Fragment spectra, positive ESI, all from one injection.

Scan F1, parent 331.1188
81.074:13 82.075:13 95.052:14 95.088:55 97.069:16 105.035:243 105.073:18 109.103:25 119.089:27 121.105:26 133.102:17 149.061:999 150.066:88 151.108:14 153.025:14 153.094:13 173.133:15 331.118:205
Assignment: Likely formula C18H18O6 ([M+H]+, ion C18H19O6+). Class: Benzene and substituted derivatives. Retention time: 4.8 min.
Annotated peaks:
  331.118: precursor
  149.061: C9H9O2+
  105.035: C7H5O+
  95.088: C7H11+
Candidates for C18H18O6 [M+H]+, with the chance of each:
  O=C(OCCOOCCOC(=O)c1ccccc1)c1ccccc1 (in silico) 11%
  O=C(OCCOCCOC(=O)c1ccccc1O)c1ccccc1 (in silico) 4%
  something else 85%

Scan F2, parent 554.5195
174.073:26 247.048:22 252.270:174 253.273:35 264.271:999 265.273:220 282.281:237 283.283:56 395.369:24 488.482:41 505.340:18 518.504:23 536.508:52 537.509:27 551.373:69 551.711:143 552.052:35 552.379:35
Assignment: Likely formula C34H67NO4 ([M+H]+, ion C34H68NO4+). Retention time: 9.9 min.
Annotated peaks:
  536.508: C34H66NO3+ (loss of H2O)
  488.482: C33H62NO+ (loss of CH6O3)
  282.281: C18H36NO+
  264.271: C18H34N+
  252.270: C17H34N+

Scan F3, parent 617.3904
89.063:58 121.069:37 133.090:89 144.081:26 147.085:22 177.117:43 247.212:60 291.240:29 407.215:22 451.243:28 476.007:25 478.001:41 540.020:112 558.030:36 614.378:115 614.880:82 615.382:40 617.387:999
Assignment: Not annotated. Retention time: 7.0 min.

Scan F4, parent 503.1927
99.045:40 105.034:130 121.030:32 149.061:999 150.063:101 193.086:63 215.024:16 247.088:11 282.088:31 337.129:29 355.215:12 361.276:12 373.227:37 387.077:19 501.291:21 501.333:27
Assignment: Likely formula C26H30O10 ([M+H]+, ion C26H31O10+). Retention time: 6.2 min.
Annotated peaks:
  193.086: C11H13O3+
  149.061: C9H9O2+
  105.034: C7H5O+
Candidates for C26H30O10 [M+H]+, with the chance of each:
  O=C(CCC(=O)OCCOCCOC(=O)c1ccccc1)OCCOCCOC(=O)c1ccccc1 (in silico) 22%
  something else 78%

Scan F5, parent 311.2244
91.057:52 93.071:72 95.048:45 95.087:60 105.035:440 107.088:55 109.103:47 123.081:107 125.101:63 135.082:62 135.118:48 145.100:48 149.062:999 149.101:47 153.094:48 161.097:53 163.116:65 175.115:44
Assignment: Ion formula C18H31O4+; adduct and structure open. Retention time: 4.4 min.
Annotated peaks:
  161.097: C11H13O+
  149.062: C9H9O2+
  135.118: C10H15+
  135.082: C9H11O+
  123.081: C8H11O+
  109.103: C8H13+
  107.088: C8H11+
  105.035: C7H5O+
  95.087: C7H11+
  93.071: C7H9+

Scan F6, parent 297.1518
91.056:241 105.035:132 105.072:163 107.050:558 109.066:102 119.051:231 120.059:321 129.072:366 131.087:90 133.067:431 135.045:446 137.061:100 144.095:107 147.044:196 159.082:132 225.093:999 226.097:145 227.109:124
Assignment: Ion formula C19H21O3+; adduct and structure open. Retention time: 5.1 min.
Annotated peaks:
  227.109: C15H15O2+ (loss of C4H6O)
  225.093: C15H13O2+ (loss of C4H8O)
  159.082: C11H11O+
  147.044: C9H7O2+
  137.061: C8H9O2+
  135.045: C8H7O2+
  133.067: C9H9O+
  131.087: C10H11+
  129.072: C10H9+
  119.051: C8H7O+
  109.066: C7H9O+
  107.050: C7H7O+
  105.072: C8H9+
  105.035: C7H5O+
  91.056: C7H7+

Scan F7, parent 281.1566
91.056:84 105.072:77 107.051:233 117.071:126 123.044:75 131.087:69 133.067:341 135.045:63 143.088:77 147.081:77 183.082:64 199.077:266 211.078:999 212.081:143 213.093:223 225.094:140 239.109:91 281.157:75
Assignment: Likely formula C19H20O2 ([M+H]+, ion C19H21O2+). Retention time: 5.1 min.
Annotated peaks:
  281.157: precursor
  239.109: C16H15O2+ (loss of C3H6)
  225.094: C15H13O2+ (loss of C4H8)
  213.093: C14H13O2+ (loss of C5H8)
  211.078: C14H11O2+ (loss of C5H10)
  199.077: C13H11O2+ (loss of C6H10)
  183.082: C13H11O+ (loss of C6H10O)
  147.081: C10H11O+
  135.045: C8H7O2+
  133.067: C9H9O+
  131.087: C10H11+
  123.044: C7H7O2+
  117.071: C9H9+
  107.051: C7H7O+
  91.056: C7H7+
Candidates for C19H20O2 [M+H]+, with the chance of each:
  Oc1ccc2cc1Oc1ccc(cc1)CCCC=CCC2 47%
  something else 53%

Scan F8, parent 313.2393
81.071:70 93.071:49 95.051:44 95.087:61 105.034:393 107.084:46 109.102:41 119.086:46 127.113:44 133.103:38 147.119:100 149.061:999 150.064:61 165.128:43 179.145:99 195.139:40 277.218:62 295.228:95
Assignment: Likely formula C18H32O4 ([M+H]+, ion C18H33O4+). Retention time: 5.9 min.
Annotated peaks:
  295.228: C18H31O3+ (loss of H2O)
  277.218: C18H29O2+ (loss of 2 H2O)
  179.145: C12H19O+
  165.128: C11H17O+
  149.061: C9H9O2+
  147.119: C11H15+
  127.113: C8H15O+
  119.086: C9H11+
  109.102: C8H13+
  105.034: C7H5O+
  95.087: C7H11+
  95.051: C6H7O+
  93.071: C7H9+
  81.071: C6H9+

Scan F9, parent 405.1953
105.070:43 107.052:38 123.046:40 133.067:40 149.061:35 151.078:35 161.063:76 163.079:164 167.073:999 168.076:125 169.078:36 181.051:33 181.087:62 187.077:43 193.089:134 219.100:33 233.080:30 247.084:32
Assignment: Ion formula C22H29O7+; adduct and structure open. Retention time: 3.5 min.
Annotated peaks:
  193.089: C11H13O3+
  187.077: C12H11O2+
  181.087: C10H13O3+
  167.073: C9H11O3+
  105.070: C8H9+

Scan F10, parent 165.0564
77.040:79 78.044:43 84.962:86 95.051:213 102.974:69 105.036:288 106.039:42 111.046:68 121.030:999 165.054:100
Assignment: Ion formula C9H9O3+; adduct and structure open. Retention time: 5.1 min.
Annotated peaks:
  165.054: precursor
  121.030: C7H5O2+ (loss of C2H4O)
  111.046: C6H7O2+ (loss of C3H2O)
  95.051: C6H7O+ (loss of C3H2O2)
  77.040: C6H5+ (loss of C3H4O3)

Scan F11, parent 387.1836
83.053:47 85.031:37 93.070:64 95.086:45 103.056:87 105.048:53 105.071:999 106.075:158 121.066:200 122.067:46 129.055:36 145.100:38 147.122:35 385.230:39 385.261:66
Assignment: Likely formula C22H26O6 ([M+H]+, ion C22H27O6+). Retention time: 5.3 min.
Annotated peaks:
  121.066: C8H9O+
  105.071: C8H9+
  103.056: C8H7+
  95.086: C7H11+
  93.070: C7H9+
Candidates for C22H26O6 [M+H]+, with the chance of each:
  Cc1ccc(C2OC3COC(c4ccc(C)cc4)OC3C(C(O)CO)O2)cc1 51%
  Cc1ccc(C2OCC(C3OC(c4ccc(C)cc4)OC3C(O)CO)O2)cc1 5%
  Cc1ccc(C2OCC(C(O)C(O)C3COC(c4ccc(C)cc4)O3)O2)cc1 4%
  something else 40%

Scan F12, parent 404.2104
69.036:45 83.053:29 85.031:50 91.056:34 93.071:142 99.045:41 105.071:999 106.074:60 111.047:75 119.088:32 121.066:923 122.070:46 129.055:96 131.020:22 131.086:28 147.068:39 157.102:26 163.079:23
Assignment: Likely formula C22H26O6 ([M+NH4]+, ion C22H30NO6+). Retention time: 5.3 min.
Annotated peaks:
  129.055: C6H9O3+
  121.066: C8H9O+
  105.071: C8H9+
  99.045: C5H7O2+
  93.071: C7H9+
Candidates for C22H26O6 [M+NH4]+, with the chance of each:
  Cc1ccc(C2OC3COC(c4ccc(C)cc4)OC3C(C(O)CO)O2)cc1 47%
  Cc1ccc(C2OCC(C(O)C(O)C3COC(c4ccc(C)cc4)O3)O2)cc1 9%
  Cc1ccccc1C1OC2COC(c3ccccc3C)OC2C(C(O)CO)O1 4%
  Cc1ccc(C2OCC(C3OC(c4ccc(C)cc4)OC3C(O)CO)O2)cc1 3%
  something else 37%

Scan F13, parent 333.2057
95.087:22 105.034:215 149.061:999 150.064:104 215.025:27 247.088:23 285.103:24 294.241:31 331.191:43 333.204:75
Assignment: Ion formula C18H30NaO4+; adduct and structure open. This ion alone may not settle the call. Retention time: 5.9 min.
Annotated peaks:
  333.204: precursor
  149.061: C9H9O2+
  105.034: C7H5O+

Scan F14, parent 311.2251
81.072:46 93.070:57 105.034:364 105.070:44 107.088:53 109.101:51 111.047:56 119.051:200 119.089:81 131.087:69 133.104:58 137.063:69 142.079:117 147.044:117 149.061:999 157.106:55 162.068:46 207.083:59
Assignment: Ion formula C18H31O4+; adduct and structure open. Retention time: 5.5 min.
Annotated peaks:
  149.061: C9H9O2+
  147.044: C9H7O2+
  131.087: C10H11+
  119.051: C8H7O+
  109.101: C8H13+
  105.070: C8H9+
  105.034: C7H5O+
  93.070: C7H9+
  81.072: C6H9+

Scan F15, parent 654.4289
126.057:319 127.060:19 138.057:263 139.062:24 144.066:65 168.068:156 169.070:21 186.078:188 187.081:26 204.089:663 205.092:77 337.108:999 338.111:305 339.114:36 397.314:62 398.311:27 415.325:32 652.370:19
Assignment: Likely formula C35H59NO10 ([M+H]+, ion C35H60NO10+). Retention time: 5.1 min.
Annotated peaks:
  397.314: C27H41O2+
  337.108: C20H17O5+
  204.089: C8H14NO5+
  186.078: C8H12NO4+
  168.068: C8H10NO3+
  144.066: C6H10NO3+
  138.057: C7H8NO2+
  126.057: C6H8NO2+
Candidates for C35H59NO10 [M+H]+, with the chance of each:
  CC(=O)NC1C(OC2CC3CC(O)CCC3(C)C3CC(O)C4(C)C(C(C)CCCC(C)C(=O)O)CCC4C23)OC(CO)C(O)C1O (in silico) 7%
  CC(=O)NC1C(OC2CCC3(C)C(C2)CC(O)C2C3CC(O)C3(C)C(C(C)CCCC(C)C(=O)O)CCC23)OC(CO)C(O)C1O (in silico) 5%
  CC(=O)NC1C(OC2CC3C(C(O)CC4CC(O)CCC43C)C3CCC(C(C)CCCC(C)C(=O)O)C23C)OC(CO)C(O)C1O (in silico) 5%
  something else 83%

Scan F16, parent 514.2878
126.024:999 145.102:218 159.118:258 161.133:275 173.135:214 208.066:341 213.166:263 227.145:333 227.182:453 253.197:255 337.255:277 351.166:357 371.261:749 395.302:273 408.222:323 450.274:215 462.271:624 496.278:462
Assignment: Ion formula probably C26H44NO7S+. Class: Steroids and steroid derivatives. Retention time: 4.4 min.
Annotated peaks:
  496.278: C26H42NO6S+ (loss of H2O)
  450.274: C25H40NO4S+ (loss of CH2O2 + H2O)
  408.222: C22H34NO4S+
  351.166: C19H27O4S+
  337.255: C24H33O+
  253.197: C19H25+
  227.145: C16H19O+
  213.166: C16H21+
  208.066: C7H14NO4S+
  173.135: C13H17+
  161.133: C12H17+
  159.118: C12H15+
  145.102: C11H13+
  126.024: C2H8NO3S+

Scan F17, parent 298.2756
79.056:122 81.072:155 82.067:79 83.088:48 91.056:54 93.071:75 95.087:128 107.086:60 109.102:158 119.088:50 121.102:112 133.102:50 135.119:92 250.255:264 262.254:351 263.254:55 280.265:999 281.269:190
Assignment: Ion formula C18H36NO2+; adduct and structure open. Retention time: 5.9 min.
Annotated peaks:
  280.265: C18H34NO+ (loss of H2O)
  262.254: C18H32N+ (loss of 2 H2O)
  250.255: C17H32N+ (loss of CH4O2)
  135.119: C10H15+
  133.102: C10H13+
  121.102: C9H13+
  119.088: C9H11+
  109.102: C8H13+
  107.086: C8H11+
  95.087: C7H11+
  93.071: C7H9+
  91.056: C7H7+
  82.067: C5H8N+
  81.072: C6H9+
  79.056: C6H7+

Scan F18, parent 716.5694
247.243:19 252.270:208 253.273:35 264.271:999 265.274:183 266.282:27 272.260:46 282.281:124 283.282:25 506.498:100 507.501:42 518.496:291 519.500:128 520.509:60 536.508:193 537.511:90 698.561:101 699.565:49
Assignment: Likely formula C40H77NO9 ([M+H]+, ion C40H78NO9+). Retention time: 9.8 min.
Annotated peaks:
  698.561: C40H76NO8+ (loss of H2O)
  536.508: C34H66NO3+
  520.509: C34H66NO2+
  518.496: C34H64NO2+
  506.498: C33H64NO2+
  282.281: C18H36NO+
  272.260: C16H34NO2+
  264.271: C18H34N+
  252.270: C17H34N+

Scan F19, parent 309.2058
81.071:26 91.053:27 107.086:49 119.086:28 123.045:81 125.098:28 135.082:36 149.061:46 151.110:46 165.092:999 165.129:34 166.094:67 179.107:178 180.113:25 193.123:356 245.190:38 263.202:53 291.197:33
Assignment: Likely formula C18H28O4 ([M+H]+, ion C18H29O4+). Retention time: 6.4 min.
Annotated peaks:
  263.202: C17H27O2+ (loss of CH2O2)
  193.123: C12H17O2+
  179.107: C11H15O2+
  165.092: C10H13O2+
  149.061: C9H9O2+
  123.045: C7H7O2+
  107.086: C8H11+

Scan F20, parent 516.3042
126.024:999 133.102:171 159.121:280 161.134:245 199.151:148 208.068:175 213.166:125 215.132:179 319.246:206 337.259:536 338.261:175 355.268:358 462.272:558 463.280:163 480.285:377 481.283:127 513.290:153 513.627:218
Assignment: Likely formula C26H45NO7S ([M+H]+, ion C26H46NO7S+). Class: Steroids and steroid derivatives. Retention time: 4.3 min.
Annotated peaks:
  480.285: C26H42NO5S+ (loss of 2 H2O)
  462.272: C26H40NO4S+ (loss of 3 H2O)
  213.166: C16H21+
  199.151: C15H19+
  161.134: C12H17+
  159.121: C9H19S+
  133.102: C10H13+
  126.024: C2H8NO3S+
Candidates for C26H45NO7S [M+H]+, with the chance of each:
  taurohyocholic acid, CC(CCC(=O)NCCS(=O)(=O)O)C1CCC2C3C(O)C(O)C4CC(O)CCC4(C)C3CCC12C 30%
  CC(CCC(=O)NCCS(=O)(=O)O)C1CCC2C3(O)CCC4CC(O)CCC4(C)C3CC(O)C12C 5%
  CC(CCC(=O)NCCS(=O)(=O)O)C1CCC2C3CC(O)C4CC(O)CCC4(C)C3CC(O)C12C 3%
  something else 62%

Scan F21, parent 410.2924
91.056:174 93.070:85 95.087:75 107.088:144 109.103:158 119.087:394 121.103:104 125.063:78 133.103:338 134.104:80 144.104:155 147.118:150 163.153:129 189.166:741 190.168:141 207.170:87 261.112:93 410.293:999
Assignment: Ion formula C23H40NO5+; adduct and structure open. Retention time: 5.7 min.
Annotated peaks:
  410.293: precursor
  189.166: C14H21+
  147.118: C11H15+
  133.103: C10H13+
  121.103: C9H13+
  119.087: C9H11+
  109.103: C8H13+
  107.088: C8H11+
  95.087: C7H11+
  93.070: C7H9+
  91.056: C7H7+

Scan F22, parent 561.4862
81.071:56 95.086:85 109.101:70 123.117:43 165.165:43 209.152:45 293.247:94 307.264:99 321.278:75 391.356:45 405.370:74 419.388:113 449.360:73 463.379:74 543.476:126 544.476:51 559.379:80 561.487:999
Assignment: Ion formula C36H65O4+; adduct and structure open. Retention time: 6.8 min.
Annotated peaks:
  561.487: precursor
  543.476: C36H63O3+ (loss of H2O)
  463.379: C29H51O4+ (loss of C7H14)
  419.388: C28H51O2+
  391.356: C26H47O2+
  321.278: C21H37O2+
  307.264: C20H35O2+
  293.247: C19H33O2+
  165.165: C12H21+
  123.117: C9H15+
  109.101: C8H13+
  95.086: C7H11+
  81.071: C6H9+

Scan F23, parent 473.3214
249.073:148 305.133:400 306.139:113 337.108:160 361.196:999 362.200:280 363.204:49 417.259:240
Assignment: Likely formula C29H45O3P ([M+H]+, ion C29H46O3P+). Retention time: 9.3 min.
Annotated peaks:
  417.259: C25H38O3P+ (loss of C4H8)
  361.196: C21H30O3P+
  305.133: C17H22O3P+
Candidates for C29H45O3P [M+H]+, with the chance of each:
  CC(C)(C)c1ccc(OP(C)(=O)Oc2ccc(C(C)(C)C)cc2C(C)(C)C)c(C(C)(C)C)c1 25%
  bis(2,4-ditert-butylphenyl) methyl phosphite, COP(Oc1ccc(C(C)(C)C)cc1C(C)(C)C)Oc1ccc(C(C)(C)C)cc1C(C)(C)C 14%
  Cc1cc(C(C)(C)C)c(OP(O)Oc2ccc(C(C)(C)C)cc2C(C)(C)C)c(C(C)(C)C)c1 11%
  something else 50%

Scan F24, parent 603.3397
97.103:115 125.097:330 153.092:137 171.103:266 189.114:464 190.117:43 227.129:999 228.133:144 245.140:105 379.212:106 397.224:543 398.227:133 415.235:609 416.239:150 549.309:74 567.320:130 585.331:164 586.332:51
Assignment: Ion formula probably C30H51O12+. Retention time: 5.8 min.
Annotated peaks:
  585.331: C30H49O11+ (loss of H2O)
  567.320: C30H47O10+ (loss of 2 H2O)
  549.309: C30H45O9+ (loss of 3 H2O)
  415.235: C21H35O8+
  397.224: C21H33O7+
  379.212: C21H31O6+
  245.140: C12H21O5+
  227.129: C12H19O4+
  189.114: C9H17O4+
  171.103: C9H15O3+
  153.092: C9H13O2+
  125.097: C8H13O+
  97.103: C7H13+

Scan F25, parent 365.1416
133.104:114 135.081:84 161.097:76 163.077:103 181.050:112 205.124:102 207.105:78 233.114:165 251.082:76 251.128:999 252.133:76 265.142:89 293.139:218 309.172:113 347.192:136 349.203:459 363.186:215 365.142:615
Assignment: Not annotated. Retention time: 3.8 min.

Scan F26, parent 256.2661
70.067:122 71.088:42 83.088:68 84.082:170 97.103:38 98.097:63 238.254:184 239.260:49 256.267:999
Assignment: Likely formula C16H33NO ([M+H]+, ion C16H34NO+). Retention time: 8.7 min.
Annotated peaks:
  256.267: precursor
  238.254: C16H32N+ (loss of H2O)
  98.097: C6H12N+
  84.082: C5H10N+
  70.067: C4H8N+

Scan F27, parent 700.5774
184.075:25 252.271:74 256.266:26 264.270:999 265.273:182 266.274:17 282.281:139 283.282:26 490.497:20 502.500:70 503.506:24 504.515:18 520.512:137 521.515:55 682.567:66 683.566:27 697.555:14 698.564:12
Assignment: [M+H]+ of HexCer 18:1;O2/16:0, C40H77NO8 (rule-based lipid annotation). Retention time: 10.0 min.
Annotated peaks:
  682.567: C40H76NO7+ (loss of H2O)
  520.512: C34H66NO2+
  502.500: C34H64NO+
  282.281: C18H36NO+
  264.270: C18H34N+
  252.271: C17H34N+

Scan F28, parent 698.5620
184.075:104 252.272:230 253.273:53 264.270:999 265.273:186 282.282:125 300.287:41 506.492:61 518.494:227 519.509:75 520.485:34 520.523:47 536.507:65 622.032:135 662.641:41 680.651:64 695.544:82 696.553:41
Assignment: Lipid: HexCer 18:1;O2/16:1 (C40H75NO8, [M+H]+). Double-bond positions are not determined. Retention time: 9.8 min.
Annotated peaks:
  536.507: C34H66NO3+
  518.494: C34H64NO2+
  506.492: C33H64NO2+
  282.282: C18H36NO+
  264.270: C18H34N+
  252.272: C17H34N+

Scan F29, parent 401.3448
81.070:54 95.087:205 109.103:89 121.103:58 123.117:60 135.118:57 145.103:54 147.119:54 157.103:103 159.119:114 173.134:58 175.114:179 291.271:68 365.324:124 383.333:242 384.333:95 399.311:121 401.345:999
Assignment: C27H44O2, [M+H]+: 7-Oxocholesterol or an isomer (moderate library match). CC(C)CCCC(C)C1CCC2C3C(=O)C=C4CC(O)CCC4(C)C3CCC12C Ambiguous: Calcidiol (C=C1CCC(O)CC1=CC=C1CCCC2(C)C1CCC2C(C)CCCC(C)(C)O) fits too. Retention time: 8.9 min.
Annotated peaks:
  401.345: precursor
  383.333: C27H43O+ (loss of H2O)
  365.324: C27H41+ (loss of 2 H2O)
  175.114: C12H15O+
  173.134: C13H17+
  159.119: C12H15+
  157.103: C12H13+
  147.119: C11H15+
  145.103: C11H13+
  135.118: C10H15+
  123.117: C9H15+
  121.103: C9H13+
  109.103: C8H13+
  95.087: C7H11+
  81.070: C6H9+

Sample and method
Sample origin: Homo sapiens
Acquired on: maXis
Preparation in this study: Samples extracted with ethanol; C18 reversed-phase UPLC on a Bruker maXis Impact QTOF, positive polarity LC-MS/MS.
This injection: clinical group: healthy late preterm infant; method: C18 RP-UPLC maXis Impact positive mode; material: feces
